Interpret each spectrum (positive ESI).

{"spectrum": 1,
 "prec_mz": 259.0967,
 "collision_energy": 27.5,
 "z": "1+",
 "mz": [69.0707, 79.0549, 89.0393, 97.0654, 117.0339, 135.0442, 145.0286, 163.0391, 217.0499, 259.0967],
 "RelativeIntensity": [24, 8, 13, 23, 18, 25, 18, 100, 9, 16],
 "annotation": ["C5H9+", "C6H7+", "C7H5+", "C6H9O+", "C8H5O+", "C8H7O2+", "C9H5O2+", "C9H7O3+", "C12H9O4+", "C15H15O4+ precursor"]}
Annotation: Ion formula C15H15O4+; adduct and structure open. Estimated probability 0.99.

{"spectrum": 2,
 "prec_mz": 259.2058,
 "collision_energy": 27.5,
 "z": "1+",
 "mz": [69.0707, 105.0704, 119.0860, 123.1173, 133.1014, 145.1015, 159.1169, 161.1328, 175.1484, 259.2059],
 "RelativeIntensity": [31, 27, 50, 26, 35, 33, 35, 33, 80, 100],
 "annotation": ["C5H9+", "C8H9+", "C9H11+", "C9H15+", "C10H13+", "C11H13+", "C12H15+", "C12H17+", "C13H19+", "C18H27O+ precursor"]}
Annotation: Ion formula C18H27O+; adduct and structure open. Estimated probability 1.00.

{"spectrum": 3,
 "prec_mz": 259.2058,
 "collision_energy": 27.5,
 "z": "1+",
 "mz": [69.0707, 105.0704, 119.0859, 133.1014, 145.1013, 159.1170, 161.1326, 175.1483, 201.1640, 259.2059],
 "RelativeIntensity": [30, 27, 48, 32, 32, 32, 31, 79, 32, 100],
 "annotation": ["C5H9+", "C8H9+", "C9H11+", "C10H13+", "C11H13+", "C12H15+", "C12H17+", "C13H19+", "C15H21+", "C18H27O+ precursor"]}
Annotation: Ion formula C18H27O+; adduct and structure open. Likely class: Prenol lipids. Estimated probability 1.00.

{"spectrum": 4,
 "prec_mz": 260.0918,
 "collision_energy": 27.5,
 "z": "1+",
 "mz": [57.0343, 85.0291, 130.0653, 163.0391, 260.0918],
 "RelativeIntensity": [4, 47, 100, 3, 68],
 "annotation": ["", "C4H5O2+", "C9H8N+", "", "C14H14NO4+ precursor"]}
Annotation: Likely formula C14H14NO4 ([M]+, ion C14H14NO4+). Estimated probability 0.75.
Possible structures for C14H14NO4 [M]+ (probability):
  O=C(O)CCC(C(=O)O)[n+]1ccc2ccccc2c1 (in silico): 20%
  none of these: 80%

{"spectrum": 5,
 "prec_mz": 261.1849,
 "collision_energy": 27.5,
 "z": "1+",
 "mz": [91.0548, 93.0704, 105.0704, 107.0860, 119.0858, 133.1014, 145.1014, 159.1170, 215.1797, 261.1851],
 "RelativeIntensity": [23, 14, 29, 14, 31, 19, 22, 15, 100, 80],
 "annotation": ["C7H7+", "C7H9+", "C8H9+", "C8H11+", "C9H11+", "C10H13+", "C11H13+", "C12H15+", "C16H23+", "C17H25O2+ precursor"]}
Annotation: Ion formula C17H25O2+; adduct and structure open. Estimated probability 1.00.

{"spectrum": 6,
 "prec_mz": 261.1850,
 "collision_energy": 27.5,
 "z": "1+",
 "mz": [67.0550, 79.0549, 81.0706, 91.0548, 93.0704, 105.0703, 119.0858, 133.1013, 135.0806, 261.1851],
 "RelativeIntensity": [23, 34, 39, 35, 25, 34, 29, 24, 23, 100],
 "annotation": ["C5H7+", "C6H7+", "C6H9+", "C7H7+", "C7H9+", "C8H9+", "C9H11+", "C10H13+", "C9H11O+", "C17H25O2+ precursor"]}
Annotation: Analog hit: FA 18:4;O | [M+H-H2O]+ | delta -14.0157 | -CH2. That gives C17H25O2+. The formula is firmer than the structure.

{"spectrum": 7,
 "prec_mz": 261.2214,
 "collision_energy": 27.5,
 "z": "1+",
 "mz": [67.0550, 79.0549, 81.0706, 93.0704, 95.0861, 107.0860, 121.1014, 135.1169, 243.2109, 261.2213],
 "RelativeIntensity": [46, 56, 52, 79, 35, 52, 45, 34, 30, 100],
 "annotation": ["C5H7+", "C6H7+", "C6H9+", "C7H9+", "C7H11+", "C8H11+", "C9H13+", "C10H15+", "C18H27+", "C18H29O+ precursor"]}
Annotation: Ion formula C18H29O+; adduct and structure open. Estimated probability 1.00.

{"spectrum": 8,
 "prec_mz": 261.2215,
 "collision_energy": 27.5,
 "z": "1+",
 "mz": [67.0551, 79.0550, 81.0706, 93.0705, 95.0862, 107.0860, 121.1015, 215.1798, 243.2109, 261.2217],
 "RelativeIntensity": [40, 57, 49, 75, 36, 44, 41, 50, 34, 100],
 "annotation": ["C5H7+", "C6H7+", "C6H9+", "C7H9+", "C7H11+", "C8H11+", "C9H13+", "C16H23+", "C18H27+", "C18H29O+ precursor"]}
Annotation: Ion formula C18H29O+; adduct and structure open. Estimated probability 1.00.

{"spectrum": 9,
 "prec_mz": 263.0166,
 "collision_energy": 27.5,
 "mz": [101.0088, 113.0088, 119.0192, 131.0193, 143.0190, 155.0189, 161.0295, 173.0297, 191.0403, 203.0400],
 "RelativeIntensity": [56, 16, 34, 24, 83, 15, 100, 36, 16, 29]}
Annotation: Unassigned.

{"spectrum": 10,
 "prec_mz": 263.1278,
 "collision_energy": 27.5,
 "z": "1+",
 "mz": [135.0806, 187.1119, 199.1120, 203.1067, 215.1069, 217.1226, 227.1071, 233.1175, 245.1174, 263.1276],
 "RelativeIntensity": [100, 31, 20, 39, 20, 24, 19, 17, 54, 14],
 "annotation": ["C9H11O+", "C13H15O+", "C14H15O+", "C13H15O2+", "C14H15O2+", "C14H17O2+", "C15H15O2+", "C14H17O3+", "C15H17O3+", "C15H19O4+ precursor"]}
Annotation: Ion formula C15H19O4+; adduct and structure open. Estimated probability 1.00.

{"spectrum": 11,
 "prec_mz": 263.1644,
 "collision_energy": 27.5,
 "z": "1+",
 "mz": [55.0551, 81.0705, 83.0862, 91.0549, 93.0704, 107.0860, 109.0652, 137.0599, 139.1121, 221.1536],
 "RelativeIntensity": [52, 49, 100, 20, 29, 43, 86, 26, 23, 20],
 "annotation": ["C4H7+", "C6H9+", "C6H11+", "C7H7+", "C7H9+", "C8H11+", "C7H9O+", "C8H9O2+", "C9H15O+", "C14H21O2+"]}
Annotation: Ion formula C16H23O3+; adduct and structure open. Estimated probability 1.00.

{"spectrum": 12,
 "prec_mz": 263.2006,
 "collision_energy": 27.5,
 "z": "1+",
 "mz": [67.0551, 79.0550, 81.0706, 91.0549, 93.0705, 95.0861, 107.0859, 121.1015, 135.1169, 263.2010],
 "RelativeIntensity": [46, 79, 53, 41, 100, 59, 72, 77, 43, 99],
 "annotation": ["C5H7+", "C6H7+", "C6H9+", "C7H7+", "C7H9+", "C7H11+", "C8H11+", "C9H13+", "C10H15+", "C17H27O2+ precursor"]}
Annotation: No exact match. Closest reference: FA 18:3;O ([M+H-H2O]+ 277.2162), shifted by -14.0157 (-CH2). Ion formula C17H27O2+.

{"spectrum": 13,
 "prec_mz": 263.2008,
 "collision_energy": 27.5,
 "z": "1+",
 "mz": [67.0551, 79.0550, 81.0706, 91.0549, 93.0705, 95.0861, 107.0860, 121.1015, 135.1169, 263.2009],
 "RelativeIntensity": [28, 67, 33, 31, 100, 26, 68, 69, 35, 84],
 "annotation": ["C5H7+", "C6H7+", "C6H9+", "C7H7+", "C7H9+", "C7H11+", "C8H11+", "C9H13+", "C10H15+", "C17H27O2+ precursor"]}
Annotation: Ion formula C17H27O2+; adduct and structure open. Estimated probability 1.00.

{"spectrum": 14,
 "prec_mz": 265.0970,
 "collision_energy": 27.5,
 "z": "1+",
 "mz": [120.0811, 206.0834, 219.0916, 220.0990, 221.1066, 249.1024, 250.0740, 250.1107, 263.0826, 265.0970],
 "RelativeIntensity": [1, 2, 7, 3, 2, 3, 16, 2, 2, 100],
 "annotation": ["", "C14H10N2+•", "C15H11N2+", "C15H12N2+•", "", "", "C15H10N2O2+•", "", "", "C16H13N2O2+ precursor"]}
Annotation: Likely formula C16H12N2O2 ([M+H]+, ion C16H13N2O2+). Estimated probability 0.80.

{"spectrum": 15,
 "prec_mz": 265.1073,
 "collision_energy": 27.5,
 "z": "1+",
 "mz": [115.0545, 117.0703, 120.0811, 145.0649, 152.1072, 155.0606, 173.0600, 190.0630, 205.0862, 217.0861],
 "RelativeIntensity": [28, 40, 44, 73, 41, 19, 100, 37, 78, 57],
 "annotation": ["C9H7+", "C9H9+", "", "C10H9O+", "", "", "C11H9O2+", "C11H10O3+•", "C12H13O3+", "C13H13O3+"]}
Annotation: The ion is best explained as C14H17O5+.

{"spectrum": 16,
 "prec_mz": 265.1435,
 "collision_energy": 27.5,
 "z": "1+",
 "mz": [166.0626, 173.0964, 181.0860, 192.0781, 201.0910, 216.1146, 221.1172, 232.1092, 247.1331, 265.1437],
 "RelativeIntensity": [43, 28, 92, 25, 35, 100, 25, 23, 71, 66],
 "annotation": ["C9H10O3+•", "C12H13O+", "C10H13O3+", "C11H12O3+•", "C13H13O2+", "C14H16O2+•", "C13H17O3+", "C14H16O3+•", "C15H19O3+", "C15H21O4+ precursor"]}
Annotation: Ion formula C15H21O4+; adduct and structure open. Estimated probability 0.99.

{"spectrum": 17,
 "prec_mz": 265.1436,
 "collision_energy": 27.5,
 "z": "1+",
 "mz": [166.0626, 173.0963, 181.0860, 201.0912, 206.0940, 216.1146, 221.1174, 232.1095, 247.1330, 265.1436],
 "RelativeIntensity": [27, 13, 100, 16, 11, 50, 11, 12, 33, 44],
 "annotation": ["C9H10O3+•", "C12H13O+", "C10H13O3+", "C13H13O2+", "C12H14O3+•", "C14H16O2+•", "C13H17O3+", "C14H16O3+•", "C15H19O3+", "C15H21O4+ precursor"]}
Annotation: Ion formula C15H21O4+; adduct and structure open. Estimated probability 0.99.

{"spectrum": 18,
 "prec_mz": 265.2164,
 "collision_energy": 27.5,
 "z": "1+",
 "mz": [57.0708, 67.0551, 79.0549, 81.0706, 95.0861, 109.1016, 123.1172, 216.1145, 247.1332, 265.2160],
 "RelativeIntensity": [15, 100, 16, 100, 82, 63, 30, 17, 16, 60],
 "annotation": ["C4H9+", "C5H7+", "C6H7+", "C6H9+", "C7H11+", "C8H13+", "C9H15+", "", "", "C17H29O2+ precursor"]}
Annotation: Ion formula C17H29O2+; adduct and structure open. Estimated probability 1.00.

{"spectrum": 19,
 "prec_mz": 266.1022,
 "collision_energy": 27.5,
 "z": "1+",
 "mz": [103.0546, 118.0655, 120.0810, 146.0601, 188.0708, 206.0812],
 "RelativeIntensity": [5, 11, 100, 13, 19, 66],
 "annotation": ["C8H7+", "C8H8N+", "C8H10N+", "C9H8NO+", "C11H10NO2+", "C11H12NO3+"]}
Annotation: Likely formula C13H15NO5 ([M+H]+, ion C13H16NO5+). Estimated probability 0.99.
Possible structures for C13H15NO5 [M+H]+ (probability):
  COC(=O)C(Cc1ccccc1)NC(=O)CC(=O)O: 45%
  none of these: 55%

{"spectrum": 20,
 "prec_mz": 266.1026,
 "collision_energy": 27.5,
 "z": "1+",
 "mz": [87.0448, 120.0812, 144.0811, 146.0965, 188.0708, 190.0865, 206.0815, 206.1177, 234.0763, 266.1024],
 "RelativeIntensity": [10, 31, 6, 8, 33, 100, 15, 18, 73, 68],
 "annotation": ["C4H7O2+", "C8H10N+", "C10H10N+", "C10H12N+", "C11H10NO2+", "C11H12NO2+", "C11H12NO3+", "", "C12H12NO4+", "C13H16NO5+ precursor"]}
Annotation: Ion formula C13H16NO5+; adduct and structure open. Estimated probability 0.96.

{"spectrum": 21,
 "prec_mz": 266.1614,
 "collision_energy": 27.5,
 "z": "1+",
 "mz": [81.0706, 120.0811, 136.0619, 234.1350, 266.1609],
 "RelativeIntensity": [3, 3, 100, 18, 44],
 "annotation": ["", "", "C5H6N5+", "C11H16N5O+", "C12H20N5O2+ precursor"]}
Annotation: Likely formula C12H19N5O2 ([M+H]+, ion C12H20N5O2+). Estimated probability 0.99.

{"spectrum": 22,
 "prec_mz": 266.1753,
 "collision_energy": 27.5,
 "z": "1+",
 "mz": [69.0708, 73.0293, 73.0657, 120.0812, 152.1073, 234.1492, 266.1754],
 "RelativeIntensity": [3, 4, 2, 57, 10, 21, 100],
 "annotation": ["C5H9+", "C3H5O2+", "C4H9O+", "C8H10N+", "C9H14NO+", "C14H20NO2+", "C15H24NO3+ precursor"]}
Annotation: Ion formula C15H24NO3+; adduct and structure open. Estimated probability 1.00.

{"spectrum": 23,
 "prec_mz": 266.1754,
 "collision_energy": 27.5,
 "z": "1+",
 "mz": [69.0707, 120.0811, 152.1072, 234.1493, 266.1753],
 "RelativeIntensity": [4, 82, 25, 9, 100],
 "annotation": ["C5H9+", "C8H10N+", "C9H14NO+", "C14H20NO2+", "C15H24NO3+ precursor"]}
Annotation: Ion formula C15H24NO3+; adduct and structure open. Estimated probability 1.00.

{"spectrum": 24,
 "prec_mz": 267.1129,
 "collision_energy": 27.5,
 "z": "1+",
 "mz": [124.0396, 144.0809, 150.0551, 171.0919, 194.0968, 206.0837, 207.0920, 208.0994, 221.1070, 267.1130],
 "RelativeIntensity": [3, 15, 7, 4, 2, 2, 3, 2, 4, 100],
 "annotation": ["C6H6NO2+", "C10H10N+", "C8H8NO2+", "C11H11N2+", "C14H12N+", "C14H10N2+•", "C14H11N2+", "C14H12N2+•", "C15H13N2+", "C16H15N2O2+ precursor"]}
Annotation: Likely formula C16H14N2O2 ([M+H]+, ion C16H15N2O2+). Estimated probability 0.73.
Possible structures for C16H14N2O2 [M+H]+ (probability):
  OCc1ccc(C2=NCCc3c2[nH]c2ccccc32)o1 (in silico): 13%
  none of these: 87%

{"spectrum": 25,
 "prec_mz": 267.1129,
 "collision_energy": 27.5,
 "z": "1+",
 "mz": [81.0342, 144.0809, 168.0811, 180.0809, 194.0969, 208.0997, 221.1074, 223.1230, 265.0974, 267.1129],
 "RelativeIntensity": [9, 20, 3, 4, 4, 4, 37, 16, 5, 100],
 "annotation": ["C5H5O+", "C10H10N+", "C12H10N+", "C13H10N+", "C14H12N+", "", "C15H13N2+", "C15H15N2+", "", "C16H15N2O2+ precursor"]}
Annotation: Likely formula C16H14N2O2 ([M+H]+, ion C16H15N2O2+). Estimated probability 0.84.

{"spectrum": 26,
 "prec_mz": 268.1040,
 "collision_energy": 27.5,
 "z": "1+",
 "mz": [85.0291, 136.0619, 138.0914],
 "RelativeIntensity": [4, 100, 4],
 "annotation": ["", "C5H6N5+", "C8H12NO+"]}
Annotation: Likely formula C10H13N5O4 ([M+H]+, ion C10H14N5O4+). Estimated probability 0.96.
Possible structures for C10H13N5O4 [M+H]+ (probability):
  Adenosine, Nc1ncnc2c1ncn2C1OC(CO)C(O)C1O: 38%
  2-(hydroxymethyl)-5-(2-imino-1H-purin-9-yl)oxolane-3,4-diol, N=c1nc2c(c[nH]1)ncn2C1OC(CO)C(O)C1O: 5%
  Nc1nncc2c1ncn2C1OC(CO)C(O)C1O: 3%
  none of these: 54%

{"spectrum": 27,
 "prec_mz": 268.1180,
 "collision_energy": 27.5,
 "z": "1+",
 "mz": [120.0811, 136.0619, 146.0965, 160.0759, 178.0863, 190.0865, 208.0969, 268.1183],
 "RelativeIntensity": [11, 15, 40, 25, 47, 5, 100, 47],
 "annotation": ["C8H10N+", "", "C10H12N+", "C10H10NO+", "C10H12NO2+", "C11H12NO2+", "C11H14NO3+", "C13H18NO5+ precursor"]}
Annotation: Ion formula C13H18NO5+; adduct and structure open. Likely class: Carboxylic acids and derivatives. Estimated probability 1.00.

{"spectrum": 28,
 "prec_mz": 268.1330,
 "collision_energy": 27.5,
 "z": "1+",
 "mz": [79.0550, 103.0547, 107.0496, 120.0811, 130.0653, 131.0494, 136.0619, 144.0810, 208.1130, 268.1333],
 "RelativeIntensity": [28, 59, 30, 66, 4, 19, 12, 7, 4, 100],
 "annotation": ["C6H7+", "C8H7+", "C7H7O+", "C8H10N+", "C9H8N+", "C9H7O+", "", "C10H10N+", "C15H14N+", "C17H18NO2+ precursor"]}
Annotation: Ion formula C17H18NO2+; adduct and structure open. Estimated probability 0.95.

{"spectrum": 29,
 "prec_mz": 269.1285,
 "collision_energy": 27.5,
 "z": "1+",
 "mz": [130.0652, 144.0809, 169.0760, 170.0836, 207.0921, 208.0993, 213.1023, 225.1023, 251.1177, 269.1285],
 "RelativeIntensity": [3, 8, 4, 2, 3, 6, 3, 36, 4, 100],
 "annotation": ["C9H8N+", "C10H10N+", "C11H9N2+", "", "C14H11N2+", "C14H12N2+•", "C13H13N2O+", "C14H13N2O+", "C16H15N2O+", "C16H17N2O2+ precursor"]}
Annotation: Ion formula C16H17N2O2+; adduct and structure open. Estimated probability 0.97.
Possible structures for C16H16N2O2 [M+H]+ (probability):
  OC1CCC=C(C2=NCCc3c2[nH]c2ccccc32)O1 (in silico): 5%
  O=CCCCC(=O)C1=NCCc2c1[nH]c1ccccc21 (in silico): 5%
  none of these: 90%

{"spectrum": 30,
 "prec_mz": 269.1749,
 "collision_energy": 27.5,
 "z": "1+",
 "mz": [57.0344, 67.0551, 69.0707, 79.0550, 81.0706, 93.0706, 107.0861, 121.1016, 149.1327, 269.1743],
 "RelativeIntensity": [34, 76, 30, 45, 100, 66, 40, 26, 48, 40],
 "annotation": ["C3H5O+", "C5H7+", "C5H9+", "C6H7+", "C6H9+", "C7H9+", "C8H11+", "C9H13+", "C11H17+", "C15H25O4+ precursor"]}
Annotation: Ion formula C15H25O4+; adduct and structure open. Estimated probability 1.00.

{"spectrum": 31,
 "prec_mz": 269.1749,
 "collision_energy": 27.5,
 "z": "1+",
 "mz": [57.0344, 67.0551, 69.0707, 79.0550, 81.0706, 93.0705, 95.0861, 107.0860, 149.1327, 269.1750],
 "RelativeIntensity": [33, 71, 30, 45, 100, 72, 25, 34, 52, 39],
 "annotation": ["C3H5O+", "C5H7+", "C5H9+", "C6H7+", "C6H9+", "C7H9+", "C7H11+", "C8H11+", "C11H17+", "C15H25O4+ precursor"]}
Annotation: Ion formula C15H25O4+; adduct and structure open. Estimated probability 1.00.

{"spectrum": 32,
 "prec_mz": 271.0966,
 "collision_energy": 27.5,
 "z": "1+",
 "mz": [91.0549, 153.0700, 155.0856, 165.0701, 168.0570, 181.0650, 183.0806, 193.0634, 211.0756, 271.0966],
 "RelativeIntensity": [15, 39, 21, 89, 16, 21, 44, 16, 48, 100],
 "annotation": ["C7H7+", "C12H9+", "C12H11+", "C13H9+", "C12H8O+•", "C13H9O+", "C13H11O+", "", "C14H11O2+", "C16H15O4+ precursor"]}
Annotation: Likely formula C16H14O4 ([M+H]+, ion C16H15O4+). Estimated probability 0.88.
Possible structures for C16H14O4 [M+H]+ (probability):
  COc1cc(C=Cc2ccc(O)c(C=O)c2)ccc1O: 9%
  COc1cc(C=Cc2ccc(O)cc2)cc(C=O)c1O (in silico): 4%
  none of these: 87%

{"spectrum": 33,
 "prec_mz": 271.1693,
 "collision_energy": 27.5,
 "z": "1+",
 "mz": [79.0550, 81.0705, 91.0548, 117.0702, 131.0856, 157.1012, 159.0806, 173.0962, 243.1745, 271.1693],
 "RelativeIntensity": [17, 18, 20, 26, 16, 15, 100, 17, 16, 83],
 "annotation": ["C6H7+", "C6H9+", "C7H7+", "C9H9+", "C10H11+", "C12H13+", "C11H11O+", "C12H13O+", "C17H23O+", "C18H23O2+ precursor"]}
Annotation: Ion formula C18H23O2+; adduct and structure open. Estimated probability 1.00.
Possible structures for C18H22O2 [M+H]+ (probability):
  CC12CCC3=C4CCC(=O)C=C4C=CC3C1CCC2O: 12%
  CC12CCCC1C1C(=O)CC3=CC(=O)CCC3=C1CC2: 4%
  none of these: 84%

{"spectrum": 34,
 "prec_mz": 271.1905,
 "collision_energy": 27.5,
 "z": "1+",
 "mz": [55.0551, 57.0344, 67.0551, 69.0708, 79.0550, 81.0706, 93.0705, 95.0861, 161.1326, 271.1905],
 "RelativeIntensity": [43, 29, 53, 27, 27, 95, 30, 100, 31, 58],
 "annotation": ["C4H7+", "C3H5O+", "C5H7+", "C5H9+", "C6H7+", "C6H9+", "C7H9+", "C7H11+", "C12H17+", "C15H27O4+ precursor"]}
Annotation: Ion formula C15H27O4+; adduct and structure open. Estimated probability 1.00.

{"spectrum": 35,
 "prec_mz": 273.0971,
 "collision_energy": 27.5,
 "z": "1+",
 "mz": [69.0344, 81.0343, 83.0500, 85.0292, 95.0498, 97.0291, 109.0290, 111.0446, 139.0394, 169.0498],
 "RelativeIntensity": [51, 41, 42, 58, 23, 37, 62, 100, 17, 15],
 "annotation": ["C4H5O+", "C5H5O+", "C5H7O+", "C4H5O2+", "C6H7O+", "C5H5O2+", "C6H5O2+", "C6H7O2+", "C7H7O3+", "C8H9O4+"]}
Annotation: Ion formula C12H17O7+; adduct and structure open. Estimated probability 0.99.

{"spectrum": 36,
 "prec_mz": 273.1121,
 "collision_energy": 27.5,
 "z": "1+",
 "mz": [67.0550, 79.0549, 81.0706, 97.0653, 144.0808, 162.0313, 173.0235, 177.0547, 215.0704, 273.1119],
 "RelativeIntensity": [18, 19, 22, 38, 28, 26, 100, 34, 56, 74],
 "annotation": ["C5H7+", "C6H7+", "C6H9+", "C6H9O+", "", "C9H6O3+•", "", "C10H9O3+", "C13H11O3+", "C16H17O4+ precursor"]}
Annotation: Ion formula C16H17O4+; adduct and structure open. Estimated probability 0.98.

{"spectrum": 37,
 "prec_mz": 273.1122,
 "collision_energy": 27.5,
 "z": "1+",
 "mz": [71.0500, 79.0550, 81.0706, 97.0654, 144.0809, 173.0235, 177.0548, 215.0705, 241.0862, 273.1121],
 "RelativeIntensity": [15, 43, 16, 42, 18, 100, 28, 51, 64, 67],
 "annotation": ["C4H7O+", "C6H7+", "C6H9+", "C6H9O+", "", "", "C10H9O3+", "C13H11O3+", "C15H13O3+", "C16H17O4+ precursor"]}
Annotation: Ion formula C16H17O4+; adduct and structure open. Estimated probability 0.98.

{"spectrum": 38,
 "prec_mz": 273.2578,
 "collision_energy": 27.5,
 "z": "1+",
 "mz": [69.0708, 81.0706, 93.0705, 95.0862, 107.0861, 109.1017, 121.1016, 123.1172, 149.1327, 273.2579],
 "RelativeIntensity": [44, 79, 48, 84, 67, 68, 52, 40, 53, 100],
 "annotation": ["C5H9+", "C6H9+", "C7H9+", "C7H11+", "C8H11+", "C8H13+", "C9H13+", "C9H15+", "C11H17+", "C20H33+ precursor"]}
Annotation: Ion formula C20H33+; adduct and structure open. Estimated probability 1.00.

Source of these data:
Study organism: Nyssa sinensis
MS platform: Q Exactive
Project: Reference metabolome of Nyssa sinensis, several tissues, redundant spectra removed
